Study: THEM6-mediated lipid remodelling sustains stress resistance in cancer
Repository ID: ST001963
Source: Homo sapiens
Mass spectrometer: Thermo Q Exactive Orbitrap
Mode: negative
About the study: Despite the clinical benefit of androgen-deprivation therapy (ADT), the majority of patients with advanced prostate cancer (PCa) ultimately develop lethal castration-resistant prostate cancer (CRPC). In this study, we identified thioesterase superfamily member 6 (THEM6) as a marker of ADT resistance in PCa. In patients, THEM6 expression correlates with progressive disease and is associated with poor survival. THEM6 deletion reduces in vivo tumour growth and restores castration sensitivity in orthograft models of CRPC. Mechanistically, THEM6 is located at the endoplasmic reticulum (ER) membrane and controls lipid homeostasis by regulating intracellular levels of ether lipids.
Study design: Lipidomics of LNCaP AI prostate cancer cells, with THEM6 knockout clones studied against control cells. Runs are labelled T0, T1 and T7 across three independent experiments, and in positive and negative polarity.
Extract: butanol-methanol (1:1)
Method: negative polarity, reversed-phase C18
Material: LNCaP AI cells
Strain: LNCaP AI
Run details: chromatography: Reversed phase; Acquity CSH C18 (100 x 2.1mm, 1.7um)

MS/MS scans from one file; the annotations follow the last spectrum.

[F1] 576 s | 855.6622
1) mass:78.9586 | ab:42 | annotation:O3P-
2) mass:85.9997 | ab:5
3) mass:96.9695 | ab:37 | annotation:H2O4P-
4) mass:122.9630 | ab:5
5) mass:168.0433 | ab:88 | annotation:C4H11NO4P-
6) mass:176.0896 | ab:5
7) mass:380.6855 | ab:6
8) mass:642.4464 | ab:7
9) mass:795.6432 | ab:100
[F2] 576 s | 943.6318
1) mass:78.9587 | ab:11 | annotation:O3P-
2) mass:111.0559 | ab:8
3) mass:152.9954 | ab:30 | annotation:C3H6O5P-
4) mass:241.0125 | ab:20 | annotation:C6H10O8P-
5) mass:283.2651 | ab:73 | annotation:C18H35O2-
6) mass:297.0390 | ab:9 | annotation:C9H14O9P-
7) mass:361.3120 | ab:81 | annotation:C24H41O2-
8) mass:419.2587 | ab:13
9) mass:543.5728 | ab:9
10) mass:692.4182 | ab:9
11) mass:943.6317 | ab:100 | annotation:precursor
[F3] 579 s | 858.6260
1) mass:281.2487 | ab:100 | annotation:C18H33O2-
2) mass:309.2803 | ab:39 | annotation:C20H37O2-
3) mass:798.6046 | ab:22 | annotation:C45H85NO8P- loss of C2H4O2
[F4] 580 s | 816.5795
1) mass:78.9587 | ab:36 | annotation:O3P-
2) mass:96.9695 | ab:5 | annotation:H2O4P-
3) mass:152.9958 | ab:66 | annotation:C3H6O5P-
4) mass:279.2331 | ab:11 | annotation:C18H31O2-
5) mass:281.2490 | ab:41 | annotation:C18H33O2-
6) mass:283.2631 | ab:30
7) mass:309.2799 | ab:7 | annotation:C20H37O2-
8) mass:311.2957 | ab:100 | annotation:C20H39O2-
9) mass:339.3269 | ab:26 | annotation:C22H43O2-
10) mass:417.2412 | ab:5 | annotation:C21H38O6P-
11) mass:419.2576 | ab:5 | annotation:C21H40O6P-
12) mass:447.2878 | ab:32 | annotation:C23H44O6P-
13) mass:465.2967 | ab:14
14) mass:729.5463 | ab:52 | annotation:C41H78O8P- loss of C3H5NO2
15) mass:816.5718 | ab:6 | annotation:precursor
[F5] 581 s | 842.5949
1) mass:78.9588 | ab:34 | annotation:O3P-
2) mass:96.9695 | ab:7 | annotation:H2O4P-
3) mass:152.9959 | ab:61 | annotation:C3H6O5P-
4) mass:253.2178 | ab:7 | annotation:C16H29O2-
5) mass:281.2489 | ab:42 | annotation:C18H33O2-
6) mass:283.2653 | ab:8 | annotation:C18H35O2-
7) mass:305.2488 | ab:4 | annotation:C20H33O2-
8) mass:337.3116 | ab:100 | annotation:C22H41O2-
9) mass:338.3158 | ab:5
10) mass:365.3426 | ab:20 | annotation:C24H45O2-
11) mass:417.2435 | ab:9 | annotation:C28H33O3-
12) mass:473.3043 | ab:38 | annotation:C25H46O6P-
13) mass:491.3162 | ab:13 | annotation:C25H48O7P-
14) mass:501.3352 | ab:6 | annotation:C27H50O6P-
15) mass:755.5638 | ab:36
16) mass:756.5661 | ab:4
17) mass:842.5946 | ab:6 | annotation:precursor
[F6] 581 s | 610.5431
1) mass:286.7823 | ab:20
2) mass:435.7563 | ab:21
3) mass:542.3445 | ab:20
4) mass:564.5353 | ab:100 | annotation:C36H70NO3- loss of CH2O2
[F7] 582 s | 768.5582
1) mass:283.2646 | ab:43 | annotation:C18H35O2-
2) mass:305.2491 | ab:100 | annotation:C20H33O2-
3) mass:306.2524 | ab:4
4) mass:480.3106 | ab:5 | annotation:C23H47NO7P-
5) mass:768.5601 | ab:8 | annotation:precursor
[F8] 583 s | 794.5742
1) mass:305.2491 | ab:100 | annotation:C20H33O2-
2) mass:309.2802 | ab:45 | annotation:C20H37O2-
3) mass:794.5767 | ab:5 | annotation:precursor
[F9] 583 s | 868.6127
1) mass:78.9589 | ab:39 | annotation:O3P-
2) mass:96.9697 | ab:19 | annotation:H2O4P-
3) mass:152.9960 | ab:100 | annotation:C3H6O5P-
4) mass:216.1543 | ab:12
5) mass:241.8835 | ab:13
6) mass:279.2315 | ab:19
7) mass:281.2486 | ab:17 | annotation:C18H33O2-
8) mass:283.2664 | ab:14
9) mass:305.2490 | ab:20 | annotation:C20H33O2-
10) mass:306.2515 | ab:54
11) mass:307.2589 | ab:21
12) mass:337.3119 | ab:57 | annotation:C22H41O2-
13) mass:363.3279 | ab:90 | annotation:C24H43O2-
14) mass:365.3418 | ab:52 | annotation:C24H45O2-
15) mass:473.4552 | ab:11
16) mass:499.3219 | ab:22
17) mass:770.5676 | ab:38
18) mass:781.5794 | ab:47
[F10] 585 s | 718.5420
1) mass:75.0465 | ab:4
2) mass:255.2330 | ab:100 | annotation:C16H31O2-
3) mass:283.2649 | ab:56 | annotation:C18H35O2-
4) mass:284.3092 | ab:6
5) mass:289.7476 | ab:5
6) mass:311.0459 | ab:5
7) mass:322.0541 | ab:6
8) mass:449.8757 | ab:6
9) mass:467.3877 | ab:5 | annotation:C25H56O5P-
10) mass:551.4966 | ab:6
11) mass:642.3459 | ab:5
[F11] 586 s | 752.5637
1) mass:305.2489 | ab:100 | annotation:C20H33O2-
2) mass:306.2533 | ab:4
3) mass:307.2643 | ab:10 | annotation:C20H35O2-
4) mass:333.2801 | ab:21 | annotation:C22H37O2-
5) mass:464.3148 | ab:9 | annotation:C23H47NO6P-
6) mass:752.5627 | ab:9 | annotation:precursor
[F12] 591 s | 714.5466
1) mass:253.2169 | ab:6 | annotation:C16H29O2-
2) mass:267.2324 | ab:42 | annotation:C17H31O2-
3) mass:281.2487 | ab:100 | annotation:C18H33O2-
4) mass:291.1600 | ab:4 | annotation:C17H23O4-
5) mass:295.2624 | ab:8
6) mass:450.3018 | ab:4
7) mass:537.6664 | ab:4
8) mass:541.3918 | ab:5
9) mass:619.3238 | ab:4
10) mass:714.5502 | ab:7 | annotation:precursor
[F13] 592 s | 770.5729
1) mass:281.2488 | ab:100 | annotation:C18H33O2-
2) mass:309.2804 | ab:50 | annotation:C20H37O2-
3) mass:770.5744 | ab:8 | annotation:precursor
[F14] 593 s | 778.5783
1) mass:333.2801 | ab:100 | annotation:C22H37O2-
2) mass:778.5829 | ab:8 | annotation:precursor
[F15] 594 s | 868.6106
1) mass:78.9588 | ab:7 | annotation:O3P-
2) mass:152.9961 | ab:11 | annotation:C3H6O5P-
3) mass:279.2327 | ab:5 | annotation:C18H31O2-
4) mass:281.2487 | ab:100 | annotation:C18H33O2-
5) mass:307.2637 | ab:8 | annotation:C20H35O2-
6) mass:309.2805 | ab:39 | annotation:C20H37O2-
7) mass:365.3431 | ab:21 | annotation:C24H45O2-
8) mass:501.3350 | ab:7 | annotation:C27H50O6P-
9) mass:770.5720 | ab:32 | annotation:C43H81NO8P- loss of C5H6O2
10) mass:781.5778 | ab:7 | annotation:C45H82O8P- loss of C3H5NO2
[F16] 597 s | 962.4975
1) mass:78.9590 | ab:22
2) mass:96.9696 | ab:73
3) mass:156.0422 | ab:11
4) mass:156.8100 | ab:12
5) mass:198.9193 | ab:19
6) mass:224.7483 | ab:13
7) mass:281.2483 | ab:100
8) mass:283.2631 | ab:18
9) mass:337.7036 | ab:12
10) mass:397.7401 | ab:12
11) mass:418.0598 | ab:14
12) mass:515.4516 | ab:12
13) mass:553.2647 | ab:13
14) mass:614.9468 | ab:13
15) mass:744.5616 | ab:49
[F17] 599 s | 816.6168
1) mass:281.2489 | ab:100 | annotation:C18H33O2-
2) mass:756.5945 | ab:21 | annotation:C43H83NO7P- loss of C2H4O2
[F18] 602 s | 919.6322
1) mass:78.9587 | ab:10 | annotation:O3P-
2) mass:132.9497 | ab:7
3) mass:136.0996 | ab:6
4) mass:152.9956 | ab:29 | annotation:C3H6O5P-
5) mass:187.8885 | ab:8
6) mass:223.0012 | ab:9 | annotation:C6H8O7P-
7) mass:241.0121 | ab:57 | annotation:C6H10O8P-
8) mass:251.1031 | ab:6
9) mass:283.2645 | ab:95 | annotation:C18H35O2-
10) mass:337.3110 | ab:100 | annotation:C22H41O2-
11) mass:404.7834 | ab:7
12) mass:419.2566 | ab:25 | annotation:C21H40O6P-
13) mass:536.8616 | ab:8
14) mass:919.6320 | ab:95 | annotation:precursor
[F19] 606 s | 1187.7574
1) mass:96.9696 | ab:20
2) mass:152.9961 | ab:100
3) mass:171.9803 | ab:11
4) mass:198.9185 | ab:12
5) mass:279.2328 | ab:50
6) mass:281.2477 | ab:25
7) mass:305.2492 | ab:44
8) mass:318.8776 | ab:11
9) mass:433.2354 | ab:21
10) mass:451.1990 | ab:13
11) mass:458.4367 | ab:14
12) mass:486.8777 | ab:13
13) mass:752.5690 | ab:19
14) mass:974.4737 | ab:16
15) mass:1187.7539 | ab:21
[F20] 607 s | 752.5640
1) mass:305.2490 | ab:100 | annotation:C20H33O2-
2) mass:306.2522 | ab:5
3) mass:464.3141 | ab:11 | annotation:C23H47NO6P-
4) mass:752.5619 | ab:6 | annotation:precursor

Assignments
F1 (855.6622): [M+HCOO]- of SM 42:3;O2, C47H91N2O6P (rule-based lipid annotation).
F2 (943.6318): Level 3: PI 18:0_24:3 | C51H93O13P | [M-H]-.
F3 (858.6260): PC 18:1_20:1, C46H88NO8P, [M+HCOO]-; phosphatidylcholine by its class-specific fragments.
F4 (816.5795): [M-H]- of PS 18:1_20:0, C44H84NO10P (rule-based lipid annotation).
F5 (842.5949): Level 3: PS 18:1_22:1 | C46H86NO10P | [M-H]-.
F6 (610.5431): The ion is C37H72NO5-. Likely class: Sphingolipids.
F7 (768.5582): Lipid: PE 18:0_20:3 (C43H80NO8P, [M-H]-).
F8 (794.5742): [M-H]- of PE 20:1_20:3, C45H82NO8P (rule-based lipid annotation).
F9 (868.6127): phosphatidylserine; PS 42:3; C48H88NO10P; [M-H]-. Only the total of carbons and double bonds is known.
F10 (718.5420): Ion C39H77NO8P-, likely [M-H]- of C39H78NO8P; structure open. Likely class: Glycerophospholipids.
F11 (752.5637): The ion is C43H79NO7P-. Likely class: Glycerophospholipids.
F12 (714.5466): Ion C40H77NO7P-, likely [M-H]- of C40H78NO7P; structure open. Likely class: Glycerophospholipids.
F13 (770.5729): phosphatidylethanolamine; PE 18:1_20:1; C43H82NO8P; [M-H]-. Possibly an in-source product of F15.
F14 (778.5783): Ion C45H81NO7P-, likely [M-H]- of C45H82NO7P; structure open. Likely class: Glycerophospholipids.
F15 (868.6106): Head-group and chain ions give phosphatidylserine: PS 18:2_24:1, C48H88NO10P, [M-H]-.
F16 (962.4975): Not annotated.
F17 (816.6168): Ion C45H87NO9P-, likely [M+HCOO]- of C44H86NO7P; structure open. Likely class: Glycerophospholipids.
F18 (919.6322): Fragments are those of a phosphatidylinositol. Mass fits PI 18:0_22:1, C49H93O13P, as [M-H]-.
F19 (1187.7574): Not annotated.
F20 (752.5640): The ion is C43H79NO7P-. Likely class: Glycerophospholipids.
